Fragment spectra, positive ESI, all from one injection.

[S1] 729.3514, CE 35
332.2654:0.28 [C15H34N5O3+] 359.2313:0.42 401.8478:0.29 419.1156:0.38 420.2120:0.99
426.1954:0.30 496.0536:0.26 535.8217:0.34 567.2274:0.90 568.2356:1.00
598.3422:0.37 622.9868:0.35 673.4870:0.27 712.1466:0.41
ID: Ion C38H46FN8O6+; neutral C38H45FN8O6, RDBE 20; structure open. RT 29.8 min.

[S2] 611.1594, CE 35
287.0977:0.30 [C9H19O10+] 329.0241:0.01 431.1147:0.01 449.1129:1.00 473.3018:0.02
575.2117:0.02 593.2369:0.06
ID: The ion is best explained as C27H31O16+. RT 35.3 min.

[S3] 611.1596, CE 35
287.0885:0.25 449.0728:1.00 [C20H17O12+]
ID: The ion is C27H31O16+. RT 36.0 min.

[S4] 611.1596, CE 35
287.1000:0.28 435.2208:0.04 449.1083:1.00 [C21H21O11+]
ID: The ion is C27H31O16+. RT 36.2 min.

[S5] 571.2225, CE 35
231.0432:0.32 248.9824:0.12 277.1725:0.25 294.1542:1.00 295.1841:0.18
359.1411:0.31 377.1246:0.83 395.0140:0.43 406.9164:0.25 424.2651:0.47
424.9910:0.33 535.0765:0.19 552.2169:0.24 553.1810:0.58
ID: Unassigned. RT 39.5 min.

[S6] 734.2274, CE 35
268.2151:0.02 271.0795:0.07 296.1346:0.08 314.2112:0.22 332.1801:0.30
392.3060:0.02 410.2455:0.09 428.2641:0.06 446.1558:0.06 464.2944:0.18
475.1519:0.01 584.2960:0.05 602.2689:1.00 [C29H35F3N7O4+] 688.2885:0.03
ID: C33H40BrF3N7O4+ fits the precursor and fragments; [M+H]+ of C33H39BrF3N7O4. Structure not assigned. RT 43.2 min.

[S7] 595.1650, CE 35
286.0934:0.02 301.1134:1.00 [C10H21O10+] 302.1591:0.12 433.1898:0.03 463.1458:0.38 [C19H27O13+]
464.2481:0.06
ID: The ion is C27H31O15+. RT 46.9 min.

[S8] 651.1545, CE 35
271.0977:1.00 433.1464:0.21 489.0978:0.02 519.2277:0.14 [C31H30F3N2O2+] 565.2089:0.02
ID: Ion C32H31F3KN2O5S+; neutral C32H31F3N2O5S, RDBE 17; structure open. RT 47.1 min.

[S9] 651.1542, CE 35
271.0853:1.00 403.2394:0.01 433.1776:0.06 475.2302:0.04 501.2090:0.01
519.1532:0.57 565.1941:0.06 [C31H28F3N2O5+ (CH3KS lost)]
ID: C32H31F3KN2O5S+ fits the precursor and fragments; [M+K]+ of C32H31F3N2O5S. Structure not assigned. RT 48.0 min.

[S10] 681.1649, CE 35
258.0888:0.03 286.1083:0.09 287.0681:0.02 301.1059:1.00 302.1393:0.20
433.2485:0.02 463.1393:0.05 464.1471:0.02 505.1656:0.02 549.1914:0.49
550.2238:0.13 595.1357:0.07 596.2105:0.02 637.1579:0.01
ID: Level 4: C33H33F3N2O6S | [M+K]+. RT 48.6 min.

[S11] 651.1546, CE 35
271.0840:1.00 [C13H16KN2O2+] 403.2269:0.02 433.1818:0.05 475.1622:0.03 501.2798:0.01
519.2277:0.59 [C31H30F3N2O2+] 565.1940:0.06 [C31H28F3N2O5+ (CH3KS lost)] 632.2957:0.01 633.2115:0.01
ID: Formula C32H31F3N2O5S ([M+K]+), rings plus double bonds: 17. No structure assigned. RT 49.8 min.

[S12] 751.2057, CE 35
271.0925:0.73 [C11H15N2O6+] 313.2128:0.01 433.1680:0.08 475.1837:0.04 [C18H35O12S+] 485.2764:0.01
501.2217:0.01 503.2845:0.06 519.1511:1.00 665.2077:0.03
ID: The ion is best explained as C26H43N2O21S+. RT 51.7 min.

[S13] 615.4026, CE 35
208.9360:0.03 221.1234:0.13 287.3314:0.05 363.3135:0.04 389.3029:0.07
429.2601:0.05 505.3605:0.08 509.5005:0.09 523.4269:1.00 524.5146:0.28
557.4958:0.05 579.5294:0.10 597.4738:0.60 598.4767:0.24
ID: No confident match or formula. RT 74.0 min.

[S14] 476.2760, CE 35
243.2823:0.02 261.2897:0.06 304.2505:0.02 317.3568:0.02 335.2571:0.76 [C21H35O3+]
415.2486:0.09 433.2122:0.02 458.2119:1.00
ID: Lipid: LPE 18:3 (C23H42NO7P, [M+H]+). The chain is known only by its carbons and double bonds. RT 74.7 min.

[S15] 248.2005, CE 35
105.0079:0.49 122.0607:1.00 [C7H8NO+]
ID: The ion is C16H26NO+. RT 86.1 min.

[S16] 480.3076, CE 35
197.9304:0.02 265.3304:0.01 309.3370:0.02 339.2894:0.66 [C21H39O3+] 393.4121:0.02
419.0901:0.07 420.2621:0.07 437.1953:0.02 445.2842:0.01 447.4934:0.02
449.2904:0.01 462.2619:0.85 463.2852:1.00 472.5025:0.02
ID: LPE 18:1, C23H46NO7P, [M+H]+; lysophosphatidylethanolamine by its class-specific fragments. RT 86.2 min.

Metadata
Listed for the study as a whole: Petroselinum crispum, blank sample
MS platform: LTQ-FT (Thermo Fisher Scientific)
Sample metadata: treatment: cultivation shelf grown, 34S labeled; organism: Petroselinum crispum; tissue: shoot; cultivar: Paramount
Data set: LC-MS analysis of parsley
